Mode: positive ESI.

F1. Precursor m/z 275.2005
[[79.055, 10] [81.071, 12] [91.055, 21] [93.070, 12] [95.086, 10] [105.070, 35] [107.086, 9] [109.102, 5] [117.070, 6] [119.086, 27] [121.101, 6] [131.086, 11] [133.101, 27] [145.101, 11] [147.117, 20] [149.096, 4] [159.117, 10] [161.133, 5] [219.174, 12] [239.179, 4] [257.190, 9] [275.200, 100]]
Ion formula C18H27O2+; adduct and structure open. Likely class: Fatty Acyls. Possibly formed in the source. It comes off at 12.0 min.
Assigned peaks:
79.055: C6H7+
81.071: C6H9+
91.055: C7H7+
93.070: C7H9+
95.086: C7H11+
105.070: C8H9+
107.086: C8H11+
109.102: C8H13+
117.070: C9H9+
119.086: C9H11+
121.101: C9H13+
131.086: C10H11+
133.101: C10H13+
145.101: C11H13+
147.117: C11H15+
149.096: C10H13O+
159.117: C12H15+
161.133: C12H17+
219.174: C15H23O+ (C3H4O lost)
239.179: C18H23+ (2 H2O lost)
257.190: C18H25O+ (H2O lost)
275.200: C18H27O2+ precursor

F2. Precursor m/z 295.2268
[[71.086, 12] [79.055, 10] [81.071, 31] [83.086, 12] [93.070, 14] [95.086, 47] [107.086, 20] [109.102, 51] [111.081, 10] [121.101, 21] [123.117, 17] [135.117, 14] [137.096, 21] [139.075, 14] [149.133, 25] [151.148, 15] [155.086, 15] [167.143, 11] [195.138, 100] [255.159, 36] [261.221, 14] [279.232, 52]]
Ion formula C18H31O3+; adduct and structure open. It comes off at 12.1 min.
Assigned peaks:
71.086: C5H11+
79.055: C6H7+
81.071: C6H9+
83.086: C6H11+
93.070: C7H9+
95.086: C7H11+
107.086: C8H11+
109.102: C8H13+
111.081: C7H11O+
121.101: C9H13+
123.117: C9H15+
135.117: C10H15+
137.096: C9H13O+
139.075: C8H11O2+
149.133: C11H17+
151.148: C11H19+
155.086: C12H11+
167.143: C11H19O+
195.138: C12H19O2+

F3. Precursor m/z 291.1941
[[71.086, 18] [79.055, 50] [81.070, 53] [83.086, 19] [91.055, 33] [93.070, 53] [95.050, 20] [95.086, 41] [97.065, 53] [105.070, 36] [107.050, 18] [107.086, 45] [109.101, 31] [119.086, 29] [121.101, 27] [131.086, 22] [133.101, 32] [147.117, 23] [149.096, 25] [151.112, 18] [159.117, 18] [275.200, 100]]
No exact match. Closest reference: FA 18:2;O3 ([M+H-2H2O]+ 293.2111), shifted by -2.0157 (-H2). Ion formula C18H27O3+. The formula is firmer than the structure. It comes off at 12.1 min.
Assigned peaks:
79.055: C6H7+
81.070: C6H9+
83.086: C6H11+
91.055: C7H7+
93.070: C7H9+
95.050: C6H7O+
95.086: C7H11+
97.065: C6H9O+
105.070: C8H9+
107.050: C7H7O+
107.086: C8H11+
109.101: C8H13+
119.086: C9H11+
121.101: C9H13+
131.086: C10H11+
133.101: C10H13+
147.117: C11H15+
149.096: C10H13O+
151.112: C10H15O+
159.117: C12H15+

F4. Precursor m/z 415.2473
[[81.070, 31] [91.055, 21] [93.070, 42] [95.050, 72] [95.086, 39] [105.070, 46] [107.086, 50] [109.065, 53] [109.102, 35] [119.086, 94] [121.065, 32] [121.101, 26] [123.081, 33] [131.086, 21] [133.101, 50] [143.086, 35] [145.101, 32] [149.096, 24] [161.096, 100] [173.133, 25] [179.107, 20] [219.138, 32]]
Ion formula C25H35O5+; adduct and structure open. It comes off at 12.1 min.
Assigned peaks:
81.070: C6H9+
91.055: C7H7+
93.070: C7H9+
95.050: C6H7O+
95.086: C7H11+
105.070: C8H9+
107.086: C8H11+
109.065: C7H9O+
109.102: C8H13+
119.086: C9H11+
121.065: C8H9O+
121.101: C9H13+
123.081: C8H11O+
131.086: C10H11+
133.101: C10H13+
143.086: C11H11+
145.101: C11H13+
149.096: C10H13O+
161.096: C11H13O+
173.133: C13H17+
179.107: C11H15O2+
219.138: C14H19O2+

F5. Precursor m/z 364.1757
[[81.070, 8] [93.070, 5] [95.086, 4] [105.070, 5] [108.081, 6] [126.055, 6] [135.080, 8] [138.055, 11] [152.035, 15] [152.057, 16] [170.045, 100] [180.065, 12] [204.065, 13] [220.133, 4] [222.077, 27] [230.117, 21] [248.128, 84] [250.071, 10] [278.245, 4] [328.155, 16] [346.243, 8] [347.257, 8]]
Likely formula C19H25NO6 ([M+H]+, ion C19H26NO6+). It comes off at 12.2 min.
Assigned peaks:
81.070: C6H9+
93.070: C7H9+
95.086: C7H11+
105.070: C8H9+
108.081: C7H10N+
126.055: C6H8NO2+
135.080: C9H11O+
138.055: C7H8NO2+
152.035: C7H6NO3+
152.057: C4H10NO5+
170.045: C7H8NO4+
180.065: C9H10NO3+
204.065: C11H10NO3+
220.133: C13H18NO2+
222.077: C11H12NO4+
230.117: C14H16NO2+
248.128: C14H18NO3+
250.071: C12H12NO5+
328.155: C19H22NO4+ (2 H2O lost)

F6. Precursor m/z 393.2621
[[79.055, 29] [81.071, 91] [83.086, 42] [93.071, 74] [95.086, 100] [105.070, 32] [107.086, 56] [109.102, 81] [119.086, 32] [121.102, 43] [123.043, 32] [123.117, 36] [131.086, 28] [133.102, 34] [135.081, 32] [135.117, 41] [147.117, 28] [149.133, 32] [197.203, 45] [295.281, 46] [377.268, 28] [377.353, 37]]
Formula only (level 4): ion C23H37O5+; adduct uncertain. It comes off at 12.2 min.
Assigned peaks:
79.055: C6H7+
81.071: C6H9+
83.086: C6H11+
93.071: C7H9+
95.086: C7H11+
105.070: C8H9+
107.086: C8H11+
109.102: C8H13+
119.086: C9H11+
121.102: C9H13+
123.117: C9H15+
131.086: C10H11+
133.102: C10H13+
135.081: C9H11O+
135.117: C10H15+
147.117: C11H15+
149.133: C11H17+

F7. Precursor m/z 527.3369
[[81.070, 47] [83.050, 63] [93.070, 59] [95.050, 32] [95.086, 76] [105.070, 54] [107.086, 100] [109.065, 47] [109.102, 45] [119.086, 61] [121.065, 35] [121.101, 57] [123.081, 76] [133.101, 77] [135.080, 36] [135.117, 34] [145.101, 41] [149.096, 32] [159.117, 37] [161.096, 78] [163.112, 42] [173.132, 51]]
Best ion formula, uncertain: C32H47O6+. It comes off at 12.3 min.
Assigned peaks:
81.070: C6H9+
83.050: C5H7O+
93.070: C7H9+
95.050: C6H7O+
95.086: C7H11+
105.070: C8H9+
107.086: C8H11+
109.065: C7H9O+
109.102: C8H13+
119.086: C9H11+
121.065: C8H9O+
121.101: C9H13+
123.081: C8H11O+
133.101: C10H13+
135.080: C9H11O+
135.117: C10H15+
145.101: C11H13+
149.096: C10H13O+
159.117: C12H15+
161.096: C11H13O+
163.112: C11H15O+
173.132: C13H17+

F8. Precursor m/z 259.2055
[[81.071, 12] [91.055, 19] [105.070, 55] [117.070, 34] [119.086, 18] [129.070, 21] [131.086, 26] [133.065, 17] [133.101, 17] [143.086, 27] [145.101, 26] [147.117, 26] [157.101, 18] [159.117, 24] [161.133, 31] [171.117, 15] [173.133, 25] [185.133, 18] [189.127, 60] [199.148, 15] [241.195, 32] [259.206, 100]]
Ion formula C18H27O+; adduct and structure open. It comes off at 12.4 min.
Assigned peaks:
81.071: C6H9+
91.055: C7H7+
105.070: C8H9+
117.070: C9H9+
119.086: C9H11+
129.070: C10H9+
131.086: C10H11+
133.065: C9H9O+
133.101: C10H13+
143.086: C11H11+
145.101: C11H13+
147.117: C11H15+
157.101: C12H13+
159.117: C12H15+
161.133: C12H17+ (C6H10O lost)
171.117: C13H15+ (C5H12O lost)
173.133: C13H17+ (C5H10O lost)
185.133: C14H17+ (C4H10O lost)
189.127: C13H17O+ (C5H10 lost)
199.148: C15H19+ (C3H8O lost)
241.195: C18H25+ (H2O lost)
259.206: C18H27O+ precursor

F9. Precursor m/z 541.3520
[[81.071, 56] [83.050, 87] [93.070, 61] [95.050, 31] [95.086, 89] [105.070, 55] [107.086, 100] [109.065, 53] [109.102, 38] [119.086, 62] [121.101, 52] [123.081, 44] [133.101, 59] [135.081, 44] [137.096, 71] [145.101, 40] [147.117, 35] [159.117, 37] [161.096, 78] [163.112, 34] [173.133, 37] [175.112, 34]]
Ion formula C33H49O6+; adduct and structure open. It comes off at 12.5 min.
Assigned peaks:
81.071: C6H9+
83.050: C5H7O+
93.070: C7H9+
95.050: C6H7O+
95.086: C7H11+
105.070: C8H9+
107.086: C8H11+
109.065: C7H9O+
109.102: C8H13+
119.086: C9H11+
121.101: C9H13+
123.081: C8H11O+
133.101: C10H13+
135.081: C9H11O+
137.096: C9H13O+
145.101: C11H13+
147.117: C11H15+
159.117: C12H15+
161.096: C11H13O+
163.112: C11H15O+
173.133: C13H17+
175.112: C12H15O+

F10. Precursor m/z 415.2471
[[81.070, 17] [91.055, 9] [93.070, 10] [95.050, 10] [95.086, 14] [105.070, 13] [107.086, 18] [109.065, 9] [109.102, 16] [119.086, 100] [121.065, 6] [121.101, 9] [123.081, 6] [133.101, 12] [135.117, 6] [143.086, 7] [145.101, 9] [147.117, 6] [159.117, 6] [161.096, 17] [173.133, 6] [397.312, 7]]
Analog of Atranone B (COC1=C(C(C)C)C2CC=C(C)C3OC(C)(O)C4C(=O)OC(=C(C)CCC2(C)OC1=O)C34); mass difference -31.9898, -O2. That gives C25H34O5 ([M+H]+). The link is tentative. It comes off at 12.6 min.
Assigned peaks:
81.070: C6H9+
91.055: C7H7+
93.070: C7H9+
95.050: C6H7O+
95.086: C7H11+
105.070: C8H9+
107.086: C8H11+
109.065: C7H9O+
109.102: C8H13+
119.086: C9H11+
121.065: C8H9O+
121.101: C9H13+
123.081: C8H11O+
133.101: C10H13+
135.117: C10H15+
143.086: C11H11+
145.101: C11H13+
147.117: C11H15+
159.117: C12H15+
161.096: C11H13O+

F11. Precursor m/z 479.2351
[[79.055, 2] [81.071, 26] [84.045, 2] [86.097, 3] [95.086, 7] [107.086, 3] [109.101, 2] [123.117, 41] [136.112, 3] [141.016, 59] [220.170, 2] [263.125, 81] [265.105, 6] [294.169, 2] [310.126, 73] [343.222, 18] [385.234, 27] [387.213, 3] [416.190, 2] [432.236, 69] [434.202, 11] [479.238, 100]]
Likely formula C22H36N2O8 ([M+Na]+, ion C22H36N2NaO8+). Likely class: Prenol lipids. It comes off at 12.7 min.
Assigned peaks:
81.071: C6H9+
95.086: C7H11+
123.117: C9H15+
141.016: C4H6NaO4+
265.105: C12H18NaO5+
310.126: C13H21NNaO6+
385.234: C19H33N2O6+ (C3H3NaO2 lost)
387.213: C18H31N2O7+ (C4H5NaO lost)
434.202: C20H31N2NaO7+•
479.238: C22H36N2NaO8+ precursor

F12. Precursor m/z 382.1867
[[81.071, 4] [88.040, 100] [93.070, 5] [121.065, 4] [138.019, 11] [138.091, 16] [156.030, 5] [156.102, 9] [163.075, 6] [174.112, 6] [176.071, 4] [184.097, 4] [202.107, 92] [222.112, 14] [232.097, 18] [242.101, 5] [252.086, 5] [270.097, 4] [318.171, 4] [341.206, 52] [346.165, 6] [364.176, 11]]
Likely formula C19H27NO7 ([M+H]+, ion C19H28NO7+). It comes off at 12.9 min.
Assigned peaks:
81.071: C6H9+
88.040: C3H6NO2+
93.070: C7H9+
138.019: C6H4NO3+
138.091: C8H12NO+
156.030: C6H6NO4+
156.102: C8H14NO2+
163.075: C10H11O2+
174.112: C8H16NO3+
202.107: C9H16NO4+
222.112: C12H16NO3+
232.097: C13H14NO3+
252.086: C12H14NO5+
318.171: C18H24NO4+ (CH2O2 + H2O lost)
346.165: C19H24NO5+ (2 H2O lost)
364.176: C19H26NO6+ (H2O lost)

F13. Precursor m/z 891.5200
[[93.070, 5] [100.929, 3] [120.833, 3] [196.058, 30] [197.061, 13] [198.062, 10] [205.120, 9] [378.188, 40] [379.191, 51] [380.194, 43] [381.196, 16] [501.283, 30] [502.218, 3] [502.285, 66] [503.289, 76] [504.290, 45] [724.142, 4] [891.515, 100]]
Unknown. It comes off at 13.0 min.

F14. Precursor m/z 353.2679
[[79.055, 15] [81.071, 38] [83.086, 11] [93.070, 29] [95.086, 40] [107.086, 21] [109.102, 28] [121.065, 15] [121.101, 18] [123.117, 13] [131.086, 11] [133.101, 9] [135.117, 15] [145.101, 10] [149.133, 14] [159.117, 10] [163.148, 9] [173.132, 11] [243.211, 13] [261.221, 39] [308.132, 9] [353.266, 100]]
C21H36O4, [M+H]+: MG 18:3 or an isomer (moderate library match). It comes off at 13.0 min.
Assigned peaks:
79.055: C6H7+
81.071: C6H9+
83.086: C6H11+
93.070: C7H9+
95.086: C7H11+
107.086: C8H11+
109.102: C8H13+
121.065: C8H9O+
121.101: C9H13+
123.117: C9H15+
131.086: C10H11+
133.101: C10H13+
135.117: C10H15+
145.101: C11H13+
149.133: C11H17+
159.117: C12H15+
163.148: C12H19+
173.132: C13H17+
243.211: C18H27+
261.221: C18H29O+ (C3H8O3 lost)
353.266: C21H37O4+ precursor

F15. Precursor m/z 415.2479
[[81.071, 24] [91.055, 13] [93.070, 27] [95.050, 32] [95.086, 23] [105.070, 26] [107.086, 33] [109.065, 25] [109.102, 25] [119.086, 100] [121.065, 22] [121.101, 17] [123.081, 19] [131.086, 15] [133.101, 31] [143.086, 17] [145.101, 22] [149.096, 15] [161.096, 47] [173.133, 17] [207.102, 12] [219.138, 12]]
Ion formula C25H35O5+; adduct and structure open. It comes off at 13.1 min.
Assigned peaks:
81.071: C6H9+
91.055: C7H7+
93.070: C7H9+
95.050: C6H7O+
95.086: C7H11+
105.070: C8H9+
107.086: C8H11+
109.065: C7H9O+
109.102: C8H13+
119.086: C9H11+
121.065: C8H9O+
121.101: C9H13+
123.081: C8H11O+
131.086: C10H11+
133.101: C10H13+
143.086: C11H11+
145.101: C11H13+
149.096: C10H13O+
161.096: C11H13O+
173.133: C13H17+
207.102: C12H15O3+
219.138: C14H19O2+

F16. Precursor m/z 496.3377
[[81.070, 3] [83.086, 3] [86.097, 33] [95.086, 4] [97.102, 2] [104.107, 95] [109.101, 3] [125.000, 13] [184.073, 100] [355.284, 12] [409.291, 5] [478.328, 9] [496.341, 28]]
Level 3: LPC 16:0 | C24H50NO7P | [M+H]+. The spectrum gives chain length, not branching or attachment site. It comes off at 13.2 min.
Assigned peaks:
86.097: C5H12N+
95.086: C7H11+
104.107: C5H14NO+
125.000: C2H6O4P+
184.073: C5H15NO4P+
355.284: C21H39O4+
478.328: C24H49NO6P+ (H2O lost)
496.341: C24H51NO7P+ precursor

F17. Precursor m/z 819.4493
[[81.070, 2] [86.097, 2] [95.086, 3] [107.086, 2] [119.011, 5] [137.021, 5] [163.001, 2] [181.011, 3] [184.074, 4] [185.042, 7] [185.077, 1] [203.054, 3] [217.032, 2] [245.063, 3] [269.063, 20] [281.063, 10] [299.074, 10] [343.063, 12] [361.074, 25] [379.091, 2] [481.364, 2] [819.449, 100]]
Likely formula C42H68O14 ([M+Na]+, ion C42H68NaO14+). It comes off at 13.3 min.
Candidates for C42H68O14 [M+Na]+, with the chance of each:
Soyasaponin III, CC1(C)CC(O)C2(C)CCC3(C)C(=CCC4C5(C)CCC(OC6OC(C(=O)O)C(O)C(O)C6OC6OC(CO)C(O)C(O)C6O)C(C)(CO)C5CCC43C)C2C1 (0.47)
CC1(C)CCC2(CO)C(O)CC3(C)C(=CCC4C5(C)CCC(OC6OC(C(=O)O)C(O)C(O)C6OC6OC(CO)C(O)C(O)C6O)C(C)(C)C5CCC43C)C2C1 (0.05)
CC1(C)CCC2(C(=O)O)CCC3(C)C(CCC4C5(C)CCCC(C)(OC6OC(C(=O)O)C(O)C(O)C6OC6OC(CO)C(O)C(O)C6O)C5CCC43C)C2(C)C1 (0.04)
not listed (0.44)
Assigned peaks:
81.070: C6H9+
95.086: C7H11+
107.086: C8H11+
119.011: C5H4NaO2+
137.021: C5H6NaO3+
163.001: C6H4NaO4+
181.011: C6H6NaO5+
184.074: C9H12O4+•
185.042: C6H10NaO5+
203.054: C6H12NaO6+
217.032: C6H10NaO7+
245.063: C8H14NaO7+
269.063: C10H14NaO7+
281.063: C11H14NaO7+
299.074: C11H16NaO8+
343.063: C12H16NaO10+
361.074: C12H18NaO11+
481.364: C30H50NaO3+
819.449: C42H68NaO14+ precursor

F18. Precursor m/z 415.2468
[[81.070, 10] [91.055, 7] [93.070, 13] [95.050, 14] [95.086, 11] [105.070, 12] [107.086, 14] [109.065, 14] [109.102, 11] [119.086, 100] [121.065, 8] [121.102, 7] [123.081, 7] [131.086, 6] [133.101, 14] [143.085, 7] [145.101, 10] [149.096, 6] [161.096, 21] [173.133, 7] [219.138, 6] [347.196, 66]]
Ion formula C25H35O5+; adduct and structure open. It comes off at 13.4 min.
Assigned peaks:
81.070: C6H9+
91.055: C7H7+
93.070: C7H9+
95.050: C6H7O+
95.086: C7H11+
105.070: C8H9+
107.086: C8H11+
109.065: C7H9O+
109.102: C8H13+
119.086: C9H11+
121.065: C8H9O+
121.102: C9H13+
123.081: C8H11O+
131.086: C10H11+
133.101: C10H13+
143.085: C11H11+
145.101: C11H13+
149.096: C10H13O+
161.096: C11H13O+
173.133: C13H17+
219.138: C14H19O2+

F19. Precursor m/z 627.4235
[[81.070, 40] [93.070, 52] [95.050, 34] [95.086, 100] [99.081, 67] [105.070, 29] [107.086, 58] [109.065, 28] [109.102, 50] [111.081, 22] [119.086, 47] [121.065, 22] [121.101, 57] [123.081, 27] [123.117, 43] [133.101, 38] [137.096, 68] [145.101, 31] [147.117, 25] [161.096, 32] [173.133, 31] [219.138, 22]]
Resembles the [M+H]+ spectrum of carbenoxolone (CC1(C(=O)O)CCC2(C)CCC3(C)C(=CC(=O)C4C5(C)CCC(OC(=O)CCC(=O)O)C(C)(C)C5CCC43C)C2C1, m/z 571.3629); the precursor differs by +C4H8. So [M+H]+ of C38H58O7. The link is tentative. It comes off at 13.6 min.
Assigned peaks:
81.070: C6H9+
93.070: C7H9+
95.050: C6H7O+
95.086: C7H11+
105.070: C8H9+
107.086: C8H11+
109.065: C7H9O+
109.102: C8H13+
111.081: C7H11O+
119.086: C9H11+
121.065: C8H9O+
121.101: C9H13+
123.081: C8H11O+
123.117: C9H15+
133.101: C10H13+
145.101: C11H13+
147.117: C11H15+
161.096: C11H13O+
173.133: C13H17+

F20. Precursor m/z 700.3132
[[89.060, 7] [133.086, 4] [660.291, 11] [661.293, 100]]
No annotation. It comes off at 13.6 min.

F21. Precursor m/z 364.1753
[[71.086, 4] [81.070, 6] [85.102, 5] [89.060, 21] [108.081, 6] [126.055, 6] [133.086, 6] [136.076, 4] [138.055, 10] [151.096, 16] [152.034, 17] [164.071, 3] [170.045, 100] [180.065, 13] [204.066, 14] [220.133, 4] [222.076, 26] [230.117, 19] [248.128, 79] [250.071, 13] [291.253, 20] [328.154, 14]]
Likely formula C19H25NO6 ([M+H]+, ion C19H26NO6+). It comes off at 14.1 min.
Assigned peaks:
81.070: C6H9+
85.102: C6H13+
89.060: C4H9O2+
108.081: C7H10N+
126.055: C6H8NO2+
133.086: C6H13O3+
138.055: C7H8NO2+
151.096: C6H15O4+
152.034: C7H6NO3+
170.045: C7H8NO4+
180.065: C9H10NO3+
204.066: C11H10NO3+
220.133: C13H18NO2+
222.076: C11H12NO4+
230.117: C14H16NO2+
248.128: C14H18NO3+
250.071: C12H12NO5+
328.154: C19H22NO4+ (2 H2O lost)

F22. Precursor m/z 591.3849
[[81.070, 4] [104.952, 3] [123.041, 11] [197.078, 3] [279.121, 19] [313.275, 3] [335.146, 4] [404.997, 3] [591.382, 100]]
Unknown. It comes off at 14.7 min.

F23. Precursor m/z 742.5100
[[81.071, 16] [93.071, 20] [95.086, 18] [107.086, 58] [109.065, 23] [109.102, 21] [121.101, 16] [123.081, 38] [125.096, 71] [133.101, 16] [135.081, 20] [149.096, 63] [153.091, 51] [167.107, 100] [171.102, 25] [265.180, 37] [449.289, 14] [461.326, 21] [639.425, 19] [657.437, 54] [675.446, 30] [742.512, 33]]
[M+NH4]+ of C40H68O11: Nigericin, COC1CC(CC2CCC(C)C(C(C)C(=O)O)O2)OC2(OC(C)(C3CCC(C)(C4OC(C5OC(O)(CO)C(C)CC5C)CC4C)O3)CC2C)C1C, or an isomer much like it. It comes off at 15.2 min.
Candidates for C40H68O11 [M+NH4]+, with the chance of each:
Nigericin, COC1CC(CC2CCC(C)C(C(C)C(=O)O)O2)OC2(OC(C)(C3CCC(C)(C4OC(C5OC(O)(CO)C(C)CC5C)CC4C)O3)CC2C)C1C (0.40)
Abierixin, COC1CC(CC(O)CCC(C)C=C(C)C(=O)O)OC2(OC(C)(C3CCC(C)(C4OC(C5OC(O)(CO)C(C)CC5C)CC4C)O3)CC2C)C1C (0.12)
CC1CC(C)C(O)(CO)OC1C1CC(C)C(C2(C)CCC(C3(C)CC(C)C4(OC(CC5CCC(C)C(C(C)C(=O)O)O5)CC(CO)C4C)O3)O2)O1 (0.04)
not listed (0.44)
Assigned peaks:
81.071: C6H9+
93.071: C7H9+
95.086: C7H11+
107.086: C8H11+
109.065: C7H9O+
109.102: C8H13+
121.101: C9H13+
123.081: C8H11O+
125.096: C8H13O+
133.101: C10H13+
135.081: C9H11O+
149.096: C10H13O+
153.091: C9H13O2+
167.107: C10H15O2+
171.102: C9H15O3+
265.180: C16H25O3+
461.326: C28H45O5+
639.425: C39H59O7+
657.437: C39H61O8+ (CH11NO3 lost)
675.446: C39H63O9+ (CH9NO2 lost)
742.512: C40H72NO11+ precursor

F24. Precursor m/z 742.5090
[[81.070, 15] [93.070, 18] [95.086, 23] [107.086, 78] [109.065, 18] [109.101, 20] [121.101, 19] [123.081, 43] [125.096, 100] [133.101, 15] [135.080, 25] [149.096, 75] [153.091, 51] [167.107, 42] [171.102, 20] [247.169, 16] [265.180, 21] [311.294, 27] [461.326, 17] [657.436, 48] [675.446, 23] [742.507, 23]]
[M+NH4]+ of C40H68O11: Nigericin, COC1CC(CC2CCC(C)C(C(C)C(=O)O)O2)OC2(OC(C)(C3CCC(C)(C4OC(C5OC(O)(CO)C(C)CC5C)CC4C)O3)CC2C)C1C, or an isomer much like it. It comes off at 15.2 min.
Candidates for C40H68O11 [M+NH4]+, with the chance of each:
Nigericin, COC1CC(CC2CCC(C)C(C(C)C(=O)O)O2)OC2(OC(C)(C3CCC(C)(C4OC(C5OC(O)(CO)C(C)CC5C)CC4C)O3)CC2C)C1C (0.40)
Abierixin, COC1CC(CC(O)CCC(C)C=C(C)C(=O)O)OC2(OC(C)(C3CCC(C)(C4OC(C5OC(O)(CO)C(C)CC5C)CC4C)O3)CC2C)C1C (0.12)
CC1CC(C)C(O)(CO)OC1C1CC(C)C(C2(C)CCC(C3(C)CC(C)C4(OC(CC5CCC(C)C(C(C)C(=O)O)O5)CC(CO)C4C)O3)O2)O1 (0.04)
not listed (0.44)
Assigned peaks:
81.070: C6H9+
93.070: C7H9+
95.086: C7H11+
107.086: C8H11+
109.065: C7H9O+
109.101: C8H13+
121.101: C9H13+
123.081: C8H11O+
125.096: C8H13O+
133.101: C10H13+
135.080: C9H11O+
149.096: C10H13O+
153.091: C9H13O2+
167.107: C10H15O2+
171.102: C9H15O3+
247.169: C16H23O2+
265.180: C16H25O3+
311.294: C20H39O2+
461.326: C28H45O5+
657.436: C39H61O8+ (CH11NO3 lost)
675.446: C39H63O9+ (CH9NO2 lost)
742.507: C40H72NO11+ precursor

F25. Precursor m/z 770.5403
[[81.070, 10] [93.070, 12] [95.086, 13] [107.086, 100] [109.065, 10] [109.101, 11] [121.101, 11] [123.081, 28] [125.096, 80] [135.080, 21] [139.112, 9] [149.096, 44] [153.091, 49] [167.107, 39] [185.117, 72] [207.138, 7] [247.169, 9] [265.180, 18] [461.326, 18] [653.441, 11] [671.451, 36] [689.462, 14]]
Likely formula C42H72O11 ([M+NH4]+, ion C42H76NO11+). It comes off at 15.3 min.
Assigned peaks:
81.070: C6H9+
93.070: C7H9+
95.086: C7H11+
107.086: C8H11+
109.065: C7H9O+
109.101: C8H13+
121.101: C9H13+
123.081: C8H11O+
125.096: C8H13O+
135.080: C9H11O+
139.112: C9H15O+
149.096: C10H13O+
153.091: C9H13O2+
167.107: C10H15O2+
185.117: C10H17O3+
207.138: C13H19O2+
247.169: C16H23O2+
265.180: C16H25O3+
461.326: C28H45O5+
653.441: C40H61O7+
671.451: C40H63O8+ (C2H13NO3 lost)
689.462: C40H65O9+ (C2H11NO2 lost)

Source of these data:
Run type: blank
Study: Streptomyces clavuligerus Lab
